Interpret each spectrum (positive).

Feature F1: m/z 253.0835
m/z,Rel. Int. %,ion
253.083,18.3,precursor
225.052,38.2,C7H14O6P+
211.927,3.3,
207.042,12.8,C7H12O5P+
197.021,56.0,C5H10O6P+
179.010,100.0,C5H8O5P+
161.000,7.0,
152.994,2.4,
151.016,2.7,
122.984,47.6,C2H4O4P+
98.984,3.5,
Interpretation: Likely formula C9H17O6P ([M+H]+, ion C9H18O6P+). Confidence 0.98. Retention time: 3.0 min.
Ranked candidates for C9H17O6P [M+H]+: 17% 3-diethoxyphosphoryl-5-(hydroxymethyl)oxolan-2-one, CCOP(=O)(OCC)C1CC(CO)OC1=O; 9% CCOP(=O)(CC(=O)C(C)C(=O)O)OCC (in silico); 74% none of these

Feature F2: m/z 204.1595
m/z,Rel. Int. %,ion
181.951,3.2,
169.122,20.5,C10H17O2+
163.940,5.0,
151.112,100.0,C10H15O+
133.101,67.9,C10H13+
123.117,4.6,C9H15+
113.060,2.1,
109.101,22.9,C8H13+
107.086,15.7,C8H11+
105.070,6.1,C8H9+
93.070,3.7,
91.055,5.7,C7H7+
81.070,3.0,
Interpretation: The ion is C10H22NO3+. Confidence 1.00. Retention time: 3.7 min.

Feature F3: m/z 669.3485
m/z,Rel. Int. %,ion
507.296,24.0,C28H43O8+
489.284,54.9,C28H41O7+
475.269,9.4,C27H39O7+
459.272,10.8,
457.258,32.9,C27H37O6+
439.246,27.5,
431.244,6.4,C25H35O6+
427.248,29.4,C26H35O5+
421.234,8.6,
413.231,5.4,C25H33O5+
409.237,5.9,
401.232,100.0,C24H33O5+
338.149,5.5,
331.154,5.0,C19H23O5+
273.114,4.9,C16H17O4+
261.112,18.4,C15H17O4+
235.096,10.1,C13H15O4+
205.050,5.4,C11H9O4+
193.049,5.9,C10H9O4+
191.034,6.6,C10H7O4+
135.117,9.0,C10H15+
127.039,5.0,C6H7O3+
109.101,8.8,C8H13+
107.086,7.6,C8H11+
95.086,8.1,C7H11+
85.029,17.4,C4H5O2+
83.050,15.8,C5H7O+
81.071,9.2,C6H9+
Interpretation: The ion is C34H53O13+. Confidence 0.93. Retention time: 6.2 min.

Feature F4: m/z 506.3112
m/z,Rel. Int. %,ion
506.311,100.0,precursor
488.300,27.8,C28H42NO6+
474.284,56.1,C27H40NO6+
470.291,9.3,C28H40NO5+
458.288,5.2,
456.274,28.7,C27H38NO5+
448.269,6.3,C25H38NO6+
444.272,2.2,
440.280,11.6,C27H38NO4+
439.248,2.0,
438.264,14.9,C27H36NO4+
430.258,4.7,C25H36NO5+
426.264,32.8,C26H36NO4+
408.254,8.3,C26H34NO3+
400.249,13.3,C24H34NO4+
358.346,2.0,
284.128,2.3,
260.128,2.8,C15H18NO3+
236.128,2.3,C13H18NO3+
230.083,2.0,
218.118,2.0,
204.066,2.1,
192.066,1.8,
147.117,2.4,C11H15+
109.102,2.0,
107.086,2.1,
88.076,4.0,C4H10NO+
81.071,2.4,C6H9+
Interpretation: The ion is C28H44NO7+. Confidence 0.96. Retention time: 6.3 min.

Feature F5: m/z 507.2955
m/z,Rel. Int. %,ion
507.295,12.7,precursor
489.285,31.0,C28H41O7+
475.270,7.0,C27H39O7+
459.274,8.3,C27H39O6+
457.258,24.4,C27H37O6+
439.248,23.1,C27H35O5+
431.242,5.6,C25H35O6+
427.248,22.8,C26H35O5+
421.237,6.6,C27H33O4+
409.237,7.1,C26H33O4+
401.232,100.0,C24H33O5+
331.154,5.6,C19H23O5+
261.112,18.2,C15H17O4+
249.112,5.4,C14H17O4+
235.096,9.9,C13H15O4+
205.049,9.5,C11H9O4+
193.050,5.6,C10H9O4+
179.034,6.0,C9H7O4+
147.117,9.6,C11H15+
135.117,9.8,C10H15+
121.101,5.3,C9H13+
109.101,8.5,C8H13+
107.086,11.6,C8H11+
105.070,5.2,C8H9+
95.086,7.9,C7H11+
93.070,7.1,C7H9+
83.050,19.0,C5H7O+
81.070,7.4,C6H9+
Interpretation: The ion is C28H43O8+. Confidence 0.93. Retention time: 6.6 min.

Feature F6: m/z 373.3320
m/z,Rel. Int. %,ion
337.309,6.9,
319.299,17.2,C22H39O+
301.289,13.0,C22H37+
219.211,25.5,
213.185,31.8,C13H25O2+
203.180,8.5,C15H23+
193.195,10.4,C14H25+
191.179,12.1,C14H23+
177.164,14.8,C13H21+
163.148,17.3,C12H19+
161.131,7.0,
151.148,14.8,C11H19+
149.132,19.0,C11H17+
147.116,8.6,
137.133,35.3,C10H17+
135.117,31.8,C10H15+
123.117,38.6,C9H15+
121.102,27.2,C9H13+
119.086,6.9,C9H11+
113.096,13.4,C7H13O+
109.102,100.0,C8H13+
107.086,19.3,C8H11+
97.101,17.1,C7H13+
95.086,71.7,C7H11+
90.977,9.1,
85.065,17.3,C5H9O+
83.086,16.1,C6H11+
81.071,36.1,C6H9+
Interpretation: Likely formula C22H44O4 ([M+H]+, ion C22H45O4+). Confidence 0.82. Retention time: 6.6 min.

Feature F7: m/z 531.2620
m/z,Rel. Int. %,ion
531.262,73.8,precursor
513.252,47.2,C29H38ClN2O4+
495.238,12.9,
477.275,77.3,C29H37N2O4+
459.263,38.5,
442.238,17.0,
441.252,30.6,
424.228,15.1,C26H33ClN2O+•
321.184,19.5,
303.174,16.2,C22H23O+
293.190,16.0,C21H25O+
279.174,98.4,C20H23O+
277.158,24.5,
261.164,13.5,C20H21+
251.180,47.0,C19H23+
237.163,13.7,C18H21+
211.148,39.9,C16H19+
194.082,15.7,C10H12NO3+
193.097,38.3,C10H13N2O2+
183.077,100.0,C8H11N2O3+
181.098,52.0,C9H13N2O2+
164.070,54.7,C9H10NO2+
157.097,12.6,C7H13N2O2+
140.071,23.3,C7H10NO2+
139.087,62.8,C7H11N2O+
122.060,20.4,C7H8NO+
109.101,27.6,C8H13+
97.077,17.9,C5H9N2+
Interpretation: Likely formula C29H39ClN2O5 ([M+H]+, ion C29H40ClN2O5+). Confidence 0.92. Retention time: 6.6 min.
Ranked candidates for C29H39ClN2O5 [M+H]+: 25% capsimycin D, CCC1C(C)CC2C3CC4C=CC(=O)C5=C(O)C(CCCNC(=O)C=CCC4C3C(O)C(Cl)C12)NC5=O; 12% pactamide F, CCC1CC2CC3C4CC=CC(=O)NCCCC5NC(=O)C(=C5O)C(=O)C=CC4CCC3C2C1(O)CCl; 63% none of these

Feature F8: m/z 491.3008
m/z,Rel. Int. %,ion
441.263,32.0,C27H37O5+
423.253,21.4,C27H35O4+
415.249,13.3,C25H35O5+
397.236,15.4,C25H33O4+
317.176,8.8,C19H25O4+
315.158,11.4,
303.159,9.9,C18H23O4+
301.144,15.1,C18H21O4+
287.128,7.2,C17H19O4+
275.128,100.0,C16H19O4+
245.117,13.9,C15H17O3+
243.101,7.3,C15H15O3+
233.117,22.4,C14H17O3+
231.102,11.7,C14H15O3+
205.050,19.5,C11H9O4+
203.106,10.3,C13H15O2+
177.055,8.5,C10H9O3+
165.055,11.2,C9H9O3+
163.039,8.4,C9H7O3+
149.132,12.0,C11H17+
147.117,10.2,C11H15+
121.101,13.2,C9H13+
109.102,8.8,C8H13+
107.086,12.6,C8H11+
105.070,7.7,C8H9+
95.086,11.7,C7H11+
93.070,8.8,C7H9+
81.071,12.2,C6H9+
Interpretation: The ion is C28H43O7+. Confidence 0.96. Retention time: 6.8 min.

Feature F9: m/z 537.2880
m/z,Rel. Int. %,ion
505.261,83.4,C28H41O6S+
471.274,19.3,C28H39O6+
457.258,100.0,C27H37O6+
439.247,42.0,C27H35O5+
429.261,13.5,
427.249,20.1,C26H35O5+
409.237,24.7,C26H33O4+
369.206,13.5,C23H29O4+
273.113,12.9,C16H17O4+
267.104,16.1,C14H19O3S+
247.096,13.6,C14H15O4+
235.097,22.9,C13H15O4+
233.117,14.1,C14H17O3+
221.117,15.1,C13H17O3+
205.050,21.3,C11H9O4+
179.034,22.8,C9H7O4+
165.055,17.7,C9H9O3+
147.117,18.6,C11H15+
133.101,15.0,C10H13+
121.102,20.6,C9H13+
119.086,14.3,C9H11+
109.101,19.2,C8H13+
107.086,23.8,C8H11+
105.070,12.8,C8H9+
97.065,13.4,C6H9O+
95.086,32.7,C7H11+
93.070,20.5,C7H9+
81.070,16.6,C6H9+
Interpretation: Likely formula C29H44O7S ([M+H]+, ion C29H45O7S+). Confidence 0.91. Retention time: 6.9 min.

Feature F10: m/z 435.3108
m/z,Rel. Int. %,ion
303.767,4.1,
167.034,6.4,C8H7O4+
149.023,100.0,C8H5O3+
143.143,6.1,C9H19O+
125.133,6.1,C9H17+
85.102,24.7,C6H13+
83.086,15.2,C6H11+
Interpretation: Ion formula probably C26H43O5+. Another ion of the same compound would help confirm this. Confidence 0.58. Retention time: 7.2 min.

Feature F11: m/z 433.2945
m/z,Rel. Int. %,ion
268.276,5.4,
149.023,75.6,C8H5O3+
141.127,100.0,C9H17O+
123.117,73.3,C9H15+
97.102,5.9,C7H13+
94.034,4.8,
85.102,65.1,C6H13+
85.065,8.8,C5H9O+
83.086,9.4,C6H11+
81.070,19.7,C6H9+
Interpretation: Likely formula C26H40O5 ([M+H]+, ion C26H41O5+). Class: Benzene and substituted derivatives. Confidence 0.83. Retention time: 7.2 min.

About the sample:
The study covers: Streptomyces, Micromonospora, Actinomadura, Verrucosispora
Acquired on: Q Exactive
Time: 7 days
Strain: PTE-059
Extract: ethyl acetate
Method: Q Exactive, C18, positive mode
Material: bacterial culture crude extract
Medium: medium A1
Title: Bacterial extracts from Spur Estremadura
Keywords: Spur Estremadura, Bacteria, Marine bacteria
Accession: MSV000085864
